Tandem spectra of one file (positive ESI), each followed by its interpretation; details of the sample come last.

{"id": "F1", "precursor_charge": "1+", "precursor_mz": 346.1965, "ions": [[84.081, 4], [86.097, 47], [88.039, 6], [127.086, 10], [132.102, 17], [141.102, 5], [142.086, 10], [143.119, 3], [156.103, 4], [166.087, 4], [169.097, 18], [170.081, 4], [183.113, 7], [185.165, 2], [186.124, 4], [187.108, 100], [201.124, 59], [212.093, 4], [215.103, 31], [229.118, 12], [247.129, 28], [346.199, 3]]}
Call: Likely formula C15H27N3O6 ([M+H]+, ion C15H28N3O6+). Likely class: Polypeptides. RT 119 s.
Possible structures for C15H27N3O6 [M+H]+ (probability): 6% Val-Asp-Ile, CCC(C)C(NC(=O)C(CC(=O)O)NC(=O)C(N)C(C)C)C(=O)O; 4% Asp-Val-Ile, CCC(C)C(NC(=O)C(NC(=O)C(N)CC(=O)O)C(C)C)C(=O)O; 4% Leu-Asp-Val, CC(C)CC(N)C(=O)NC(CC(=O)O)C(=O)NC(C(=O)O)C(C)C; 3% Val-Asp-Leu, CC(C)CC(NC(=O)C(CC(=O)O)NC(=O)C(N)C(C)C)C(=O)O; 3% Asp-Val-Leu, CC(C)CC(NC(=O)C(NC(=O)C(N)CC(=O)O)C(C)C)C(=O)O; 80% not listed
Peaks: 86.097 C5H12N+; 88.039 C3H6NO2+; 127.086 C6H11N2O+; 132.102 C6H14NO2+; 141.102 C7H13N2O+; 142.086 C7H12NO2+; 169.097 C8H13N2O2+ loss of C7H15NO4; 170.081 C8H12NO3+ loss of C7H16N2O3; 183.113 C9H15N2O2+ loss of C6H13NO4; 187.108 C8H15N2O3+ loss of C7H13NO3; 201.124 C9H17N2O3+ loss of C6H11NO3; 215.103 C9H15N2O4+ loss of C6H13NO2; 229.118 C10H17N2O4+ loss of C5H11NO2; 247.129 C10H19N2O5+ loss of C5H9NO; 346.199 precursor

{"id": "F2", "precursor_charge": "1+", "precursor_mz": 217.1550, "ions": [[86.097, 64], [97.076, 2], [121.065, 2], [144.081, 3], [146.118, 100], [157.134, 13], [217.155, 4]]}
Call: Likely formula C10H20N2O3 ([M+H]+, ion C10H21N2O3+). Likely class: Carboxylic acids and derivatives. RT 121 s.
Peaks: 86.097 C5H12N+ loss of C5H9NO3; 146.118 C7H16NO2+ loss of C3H5NO; 157.134 C8H17N2O+ loss of C2H4O2; 217.155 precursor

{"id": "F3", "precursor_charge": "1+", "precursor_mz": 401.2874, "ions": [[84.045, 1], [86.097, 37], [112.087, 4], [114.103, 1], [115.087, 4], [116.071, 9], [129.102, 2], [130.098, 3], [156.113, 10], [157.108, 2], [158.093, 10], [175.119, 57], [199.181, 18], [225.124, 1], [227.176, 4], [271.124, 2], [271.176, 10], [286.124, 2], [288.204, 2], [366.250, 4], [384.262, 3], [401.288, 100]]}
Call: [M+H]+ of C18H36N6O4: isoleucylleucylarginine, CCC(C)C(N)C(=O)NC(CC(C)C)C(=O)NC(CCCN=C(N)N)C(=O)O, or an isomer much like it. Likely class: Polypeptides. RT 124 s.
Possible structures for C18H36N6O4 [M+H]+ (probability): 30% leucylleucylarginine, CC(C)CC(N)C(=O)NC(CC(C)C)C(=O)NC(CCCN=C(N)N)C(=O)O; 4% isoleucylleucylarginine, CCC(C)C(N)C(=O)NC(CC(C)C)C(=O)NC(CCCN=C(N)N)C(=O)O; 3% leucylisoleucylarginine, CCC(C)C(NC(=O)C(N)CC(C)C)C(=O)NC(CCCN=C(N)N)C(=O)O; 63% not listed
Peaks: 86.097 C5H12N+; 112.087 C5H10N3+; 115.087 C5H11N2O+; 116.071 C5H10NO2+; 130.098 C5H12N3O+; 156.113 C7H14N3O+; 158.093 C6H12N3O2+; 175.119 C6H15N4O2+; 199.181 C11H23N2O+; 227.176 C12H23N2O2+ loss of C6H14N4O2; 271.176 C12H23N4O3+ loss of C6H14N2O; 288.204 C12H26N5O3+ loss of C6H11NO; 366.250 C18H32N5O3+ loss of H2O + NH3; 384.262 C18H34N5O4+ loss of NH3; 401.288 precursor

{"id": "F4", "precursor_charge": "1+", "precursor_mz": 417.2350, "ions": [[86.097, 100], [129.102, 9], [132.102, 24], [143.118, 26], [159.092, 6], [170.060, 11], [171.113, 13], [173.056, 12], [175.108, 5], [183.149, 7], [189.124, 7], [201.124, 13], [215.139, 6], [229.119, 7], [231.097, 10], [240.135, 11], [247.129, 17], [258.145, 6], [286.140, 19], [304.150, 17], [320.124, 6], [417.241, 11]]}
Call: Likely formula C18H32N4O7 ([M+H]+, ion C18H33N4O7+). Likely class: Polypeptides. RT 125 s.
Peaks: 86.097 C5H12N+; 129.102 C6H13N2O+; 132.102 C6H14NO2+; 143.118 C7H15N2O+; 159.092 C10H11N2+; 170.060 C11H8NO+; 171.113 C8H15N2O2+; 173.056 C6H9N2O4+; 175.108 C7H15N2O3+; 183.149 C10H19N2O+; 189.124 C8H17N2O3+; 201.124 C9H17N2O3+; 215.139 C10H19N2O3+; 229.119 C10H17N2O4+ loss of C8H16N2O3; 231.097 C9H15N2O5+ loss of C9H18N2O2; 240.135 C11H18N3O3+ loss of C7H15NO4; 247.129 C10H19N2O5+ loss of C8H14N2O2; 258.145 C11H20N3O4+ loss of C7H13NO3; 286.140 C12H20N3O5+ loss of C6H13NO2; 304.150 C12H22N3O6+ loss of C6H11NO

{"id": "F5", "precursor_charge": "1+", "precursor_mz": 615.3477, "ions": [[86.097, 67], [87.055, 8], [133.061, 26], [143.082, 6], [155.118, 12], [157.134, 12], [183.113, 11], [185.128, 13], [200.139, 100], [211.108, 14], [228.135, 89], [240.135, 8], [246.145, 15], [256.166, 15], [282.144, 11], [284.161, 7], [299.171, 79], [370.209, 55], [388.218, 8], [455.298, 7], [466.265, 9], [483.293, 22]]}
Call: Likely formula C26H46N8O9 ([M+H]+, ion C26H47N8O9+). RT 126 s.
Peaks: 86.097 C5H12N+; 87.055 C3H7N2O+; 133.061 C4H9N2O3+; 143.082 C6H11N2O2+; 155.118 C8H15N2O+; 157.134 C8H17N2O+; 183.113 C9H15N2O2+; 185.128 C9H17N2O2+; 200.139 C9H18N3O2+; 211.108 C10H15N2O3+; 228.135 C10H18N3O3+; 240.135 C11H18N3O3+; 246.145 C10H20N3O4+; 256.166 C12H22N3O3+; 282.144 C13H20N3O4+; 483.293 C22H39N6O6+ loss of C4H8N2O3

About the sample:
Sample origin: Bacillus subtilis
MS platform: Q Exactive
Project: Bacillus-Fungus interaction IV
Tags: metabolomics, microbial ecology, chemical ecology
